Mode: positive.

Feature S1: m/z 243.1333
large:
197.1279 [C10H17N2O2+ (CH2O2 lost)]; 243.1332 [precursor]
medium:
83.0608 [C4H7N2+]; 151.1226 [C9H15N2+ (C2H4O4 lost)]
small:
86.0969 [C5H12N+]; 129.0656 [C5H9N2O2+]; 141.0653 [C6H9N2O2+]; 225.1229 [C11H17N2O3+ (H2O lost)]
Annotation?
Composition C11H19N2O4+; not identified further. Likely class: Carboxylic acids and derivatives. Possibly formed in the source. Observed at 54 s.

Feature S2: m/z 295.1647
large:
136.0754 [C8H10NO+]
medium:
86.0968 [C5H12N+]; 295.1638 [precursor]
small:
91.0546 [C7H7+]; 119.0490 [C8H7O+]
Annotation?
Composition C15H23N2O4+; not identified further. Possibly formed in the source. Observed at 70 s.

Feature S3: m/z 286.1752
large:
70.0657 [C4H8N+]; 127.0863 [C6H11N2O+]; 155.0810 [C7H11N2O2+]
medium:
229.1538 [C11H21N2O3+ (C2H3NO lost)]; 286.1749 [precursor]
small:
86.0967 [C5H12N+]
Identity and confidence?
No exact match. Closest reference: diprotin A, CCC(C)C(N)C(=O)N1CCCC1C(=O)NC(C(=O)O)C(C)CC ([M+H]+ 342.2387), shifted by -56.0626 (-C4H8). 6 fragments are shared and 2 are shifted. So [M+H]+ of C13H23N3O4. The scaffold is a hypothesis. Observed at 59 s.

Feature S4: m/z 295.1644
large:
86.0968 [C5H12N+]
medium:
182.0806 [C9H12NO3+]; 295.1643 [precursor]
small:
136.0753 [C8H10NO+]; 165.0541 [C9H9O3+]
What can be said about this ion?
Composition C15H23N2O4+; not identified further. Likely class: Carboxylic acids and derivatives. Observed at 58 s.

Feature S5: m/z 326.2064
large:
70.0657 [C4H8N+]; 229.1539 [C11H21N2O3+ (C5H7NO lost)]; 326.2062 [precursor]
small:
98.0603 [C5H8NO+]; 126.0546 [C6H8NO2+]; 183.1486 [C10H19N2O+]
Best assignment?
Ion C16H28N3O4+, likely [M+H]+ of C16H27N3O4; structure open. Observed at 70 s.
Structure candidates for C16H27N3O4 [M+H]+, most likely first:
Pro-Ile-Pro, CCC(C)C(NC(=O)C1CCCN1)C(=O)N1CCCC1C(=O)O, p=15%
Ile-Pro-Pro, CCC(C)C(N)C(=O)N1CCCC1C(=O)N1CCCC1C(=O)O, p=8%
Pro-Leu-Pro, CC(C)CC(NC(=O)C1CCCN1)C(=O)N1CCCC1C(=O)O, p=7%
other, p=70%

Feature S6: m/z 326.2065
large:
70.0657 [C4H8N+]
medium:
116.0706 [C5H10NO2+]; 183.1487 [C10H19N2O+]; 211.1435 [C11H19N2O2+]; 229.1540 [C11H21N2O3+ (C5H7NO lost)]; 326.2063 [precursor]
small:
86.0967 [C5H12N+]
Annotation?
Ion C16H28N3O4+, likely [M+H]+ of C16H27N3O4; structure open. Observed at 72 s.
Structure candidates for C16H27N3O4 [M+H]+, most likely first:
Pro-Ile-Pro, CCC(C)C(NC(=O)C1CCCN1)C(=O)N1CCCC1C(=O)O, p=15%
Ile-Pro-Pro, CCC(C)C(N)C(=O)N1CCCC1C(=O)N1CCCC1C(=O)O, p=8%
Pro-Leu-Pro, CC(C)CC(NC(=O)C1CCCN1)C(=O)N1CCCC1C(=O)O, p=7%
other, p=70%

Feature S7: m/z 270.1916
large:
211.1434 [C11H19N2O2+ (CH5N3 lost)]; 270.1916 [precursor]
medium:
70.0658 [C4H8N+]; 183.1488 [C10H19N2O+ (C2H5N3O lost)]; 229.1539
small:
86.0967 [C5H12N+]; 98.0604 [C5H8NO+]; 141.1015 [C7H13N2O+]; 182.1641 [C10H20N3+ (C2H4N2O2 lost)]; 253.1651 [C12H21N4O2+ (NH3 lost)]
Which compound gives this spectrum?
Ion C12H24N5O2+, likely [M+H]+ of C12H23N5O2; structure open. Likely class: Carboxylic acids and derivatives. Observed at 53 s.
Structure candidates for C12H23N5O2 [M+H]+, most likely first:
cyclo(L-Leu-Arg), CC(C)CC1NC(=O)C(CCCNC(=N)N)NC1=O, p=44%
CCC(C)C1NC(=O)C(CCCNC(=N)N)NC1=O (in silico), p=7%
other, p=49%

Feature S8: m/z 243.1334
large:
84.0448 [C4H6NO+]; 86.0968 [C5H12N+]; 129.0656 [C5H9N2O2+]; 197.1279 [C10H17N2O2+ (CH2O2 lost)]; 225.1226 [C11H17N2O3+ (H2O lost)]
medium:
69.0705 [C5H9+]
small:
98.0601 [C5H8NO+]; 126.0548 [C6H8NO2+]; 144.1016 [C7H14NO2+ (C4H5NO2 lost)]; 169.1330 [C9H17N2O+ (C2H2O3 lost)]; 243.1343 [precursor]
What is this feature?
Composition C11H19N2O4+; not identified further. Observed at 71 s.

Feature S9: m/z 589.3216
large:
86.0968 [C5H12N+]; 295.1642 [C15H23N2O4+]
medium:
182.0806 [C9H12NO3+]
small:
136.0752 [C8H10NO+]; 165.0541 [C9H9O3+]
Identity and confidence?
Composition C30H45N4O8+; not identified further. Observed at 59 s.

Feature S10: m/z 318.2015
large:
159.1123 [C7H15N2O2+]; 187.1071 [C8H15N2O3+]
medium:
60.0451 [C2H6NO+]; 72.0814 [C4H10N+]; 86.0968 [C5H12N+]; 87.0557 [C3H7N2O+]; 114.0911 [C6H12NO+]
small:
132.1015 [C6H14NO2+]; 173.1278 [C8H17N2O2+]; 201.1229 [C9H17N2O3+]; 318.2028 [precursor]
Annotation?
Ion C14H28N3O5+, likely [M+H]+ of C14H27N3O5; structure open. Observed at 76 s.
Structure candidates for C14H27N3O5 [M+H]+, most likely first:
Ser-Val-Leu, CC(C)CC(NC(=O)C(NC(=O)C(N)CO)C(C)C)C(=O)O, p=15%
Ser-Val-Ile, CCC(C)C(NC(=O)C(NC(=O)C(N)CO)C(C)C)C(=O)O, p=12%
other, p=73%

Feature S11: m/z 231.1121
large:
158.0959 [C11H12N+ (C2H3NO2 lost)]
medium:
130.0648 [C9H8N+ indolylmethyl (quinolinium)]; 168.0803 [C12H10N+ (CH5NO2 lost)]; 188.0699 [C11H10NO2+ (C2H5N lost)]; 214.0854 [C13H12NO2+ (NH3 lost)]; 231.1119 [precursor]
small:
72.0814; 74.0242 [C2H4NO2+]; 86.0969; 144.0803 [C10H10N+ (C3H5NO2 lost)]; 146.0596 [C9H8NO+ (C4H7NO lost)]; 154.0645 [C11H8N+ (C2H7NO2 lost)]
Which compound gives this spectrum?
Neutral formula C13H14N2O2 ([M+H]+); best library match Tetrahydroharman-3-carboxylic acid, SMILES CC1NC(C(=O)O)Cc2c1[nH]c1ccccc21. A positional isomer or stereoisomer could give the same spectrum. Observed at 80 s.

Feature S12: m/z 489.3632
large:
86.0968 [C5H12N+]; 245.1850 [C12H25N2O3+]
medium:
70.0657 [C4H8N+]; 245.1108
small:
69.0706 [C5H9+]
What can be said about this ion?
Composition C24H49N4O6+; not identified further. Likely class: Carboxylic acids and derivatives. Observed at 76 s.
Structure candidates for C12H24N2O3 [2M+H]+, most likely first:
Leucylleucine, CC(C)CC(N)C(=O)NC(CC(C)C)C(=O)O, p=22%
Isoleucylisoleucine, CCC(C)C(N)C(=O)NC(C(=O)O)C(C)CC, p=19%
H-Ile-Leu-OH, CCC(C)C(N)C(=O)NC(CC(C)C)C(=O)O, p=14%
H-Leu-Ile-OH, CCC(C)C(NC(=O)C(N)CC(C)C)C(=O)O, p=12%
other, p=33%

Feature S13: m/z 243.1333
large:
84.0448 [C4H6NO+]; 86.0968 [C5H12N+]; 132.1015 [C6H14NO2+]; 197.1278 [C10H17N2O2+ (CH2O2 lost)]
medium:
129.0655 [C5H9N2O2+]; 243.1331 [precursor]
small:
69.0704 [C5H9+]
Which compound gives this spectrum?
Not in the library, but it fragments like Pyroglutamylvaline (CC(C)C(NC(=O)C1CCC(=O)N1)C(=O)O) offset by +14.0157 = +CH2. (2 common, 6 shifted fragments) Formula C11H18N2O4, [M+H]+. Suggests one more CH2 (methylated form or homolog). The formula is firmer than the structure. Observed at 78 s.

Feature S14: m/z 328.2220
large:
70.0657 [C4H8N+]; 229.1539 [C11H21N2O3+ (C5H9NO lost)]
medium:
72.0814 [C4H10N+]; 197.1278 [C10H17N2O2+]; 328.2219 [precursor]
small:
169.1331 [C9H17N2O+]
What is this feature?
Composition C16H30N3O4+; not identified further. Observed at 75 s.

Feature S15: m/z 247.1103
large:
70.0658 [C4H8N+]
medium:
86.0969 [C5H12N+]; 132.1017 [C6H14NO2+]; 201.1227 [C9H17N2O3+ (CH2S lost)]; 247.1086 [precursor]
small:
70.0294 [C3H4NO+]; 74.0242 [C2H4NO2+]
What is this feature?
Tentative composition C10H19N2O3S+. Observed at 52 s.
Structure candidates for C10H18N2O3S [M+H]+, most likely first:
Prolyl-Methionine, CSCCC(NC(=O)C1CCCN1)C(=O)O, p=24%
other, p=76%

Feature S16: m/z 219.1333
large:
60.0451 [C2H6NO+]; 86.0969 [C5H12N+]; 132.1016 [C6H14NO2+ (C3H5NO2 lost)]; 173.1278 [C8H17N2O2+ (CH2O2 lost)]
medium:
219.1336 [precursor]
small:
72.0815 [C4H10N+]; 74.0605 [C3H8NO+]; 87.0555 [C3H7N2O+]; 201.1225 [C9H17N2O3+ (H2O lost)]
Best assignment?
Neutral formula C9H18N2O4 ([M+H]+); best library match Serylleucine, SMILES C(O)C(N)C(=O)NC(CC(C)C)C(=O)O. Could also be Ser-Ile (CCC(C)C(NC(=O)C(N)CO)C(=O)O). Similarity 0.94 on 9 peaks. Observed at 52 s.

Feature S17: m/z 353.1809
large:
161.0705 [C9H9N2O+]; 178.0969 [C9H12N3O+]; 307.1753 [C15H23N4O3+ (CH2O2 lost)]; 353.1807 [precursor]
medium:
119.0602 [C7H7N2+]; 133.0759 [C8H9N2+]; 148.0864 [C8H10N3+]; 150.1022 [C8H12N3+]; 309.1911 [C15H25N4O3+ (CO2 lost)]
small:
121.0760 [C7H9N2+]; 135.0915 [C8H11N2+]; 167.0811 [C8H11N2O2+]; 176.0815 [C9H10N3O+]; 194.0919 [C9H12N3O2+]; 196.1070 [C9H14N3O2+]; 205.0604 [C10H9N2O3+]; 261.1704
What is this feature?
Ion C16H25N4O5+, likely [M+H]+ of C16H24N4O5; structure open. Observed at 61 s.

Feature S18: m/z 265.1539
large:
72.0814 [C4H10N+ valine immonium]
medium:
120.0806 [C8H10N+ phenylalanine immonium]; 166.0859 [C9H12NO2+ (C5H9NO lost)]
small:
55.0550 [C4H7+]; 265.1539 [precursor]
What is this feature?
Neutral formula C14H20N2O3 ([M+H]+); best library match Valylphenylalanine, SMILES CC(C)C(N)C(=O)NC(Cc1ccccc1)C(=O)O. A positional isomer or stereoisomer could give the same spectrum. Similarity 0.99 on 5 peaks. Observed at 72 s.

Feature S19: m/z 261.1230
large:
70.0657 [C4H8N+]; 86.0968; 107.0492 [C7H7O+]; 136.0753 [C8H10NO+]; 197.1278; 261.1223 [precursor]
medium:
84.0448; 132.1016; 154.0733 [C7H10N2O2+•]; 155.0810 [C7H11N2O2+]; 243.1329
small:
98.0602 [C5H8NO+]; 102.0549; 113.0709 [C5H9N2O+]; 147.0436 [C9H7O2+]; 169.1330; 188.1063 [C12H14NO+ (C2H3NO2 lost)]; 233.1270
Identity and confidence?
C14H16N2O3, [M+H]+: cyclo(tyrosyl-prolyl) or an isomer (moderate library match). O=C1NC(Cc2ccc(O)cc2)C(=O)N2CCCC12. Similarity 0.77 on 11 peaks. Observed at 63 s.

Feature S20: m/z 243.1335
large:
86.0968 [C5H12N+]
medium:
84.0447 [C4H6NO+]; 197.1278 [C10H17N2O2+ (CH2O2 lost)]; 225.1225 [C11H17N2O3+ (H2O lost)]
small:
98.0601 [C5H8NO+]; 129.0657 [C5H9N2O2+]; 243.1332 [precursor]
What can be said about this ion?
Ion C11H19N2O4+, likely [M+H]+ of C11H18N2O4; structure open. Observed at 74 s.
Structure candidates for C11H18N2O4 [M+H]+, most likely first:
3-(5-butan-2-yl-3,6-dioxopiperazin-2-yl)propanoic acid, CCC(C)C1NC(=O)C(CCC(=O)O)NC1=O, p=7%
PyroglutamylIsoleucine, CCC(C)C(NC(=O)C1CCC(=O)N1)C(=O)O, p=6%
Pyroglutamylleucine, CC(C)CC(NC(=O)C1CCC(=O)N1)C(=O)O, p=5%
other, p=82%

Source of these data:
Instrument: Q Exactive Focus
Preparation in this study: UHPLC-HRMS on a Q Exactive Focus in positive ionisation mode.
Method: UHPLC-HRMS Q Exactive Focus positive mode
Run type: medium control
Title: PA M1 PA14 dataset workshop material
Keywords: workshop, pseudomonas aeruginosa
Accession: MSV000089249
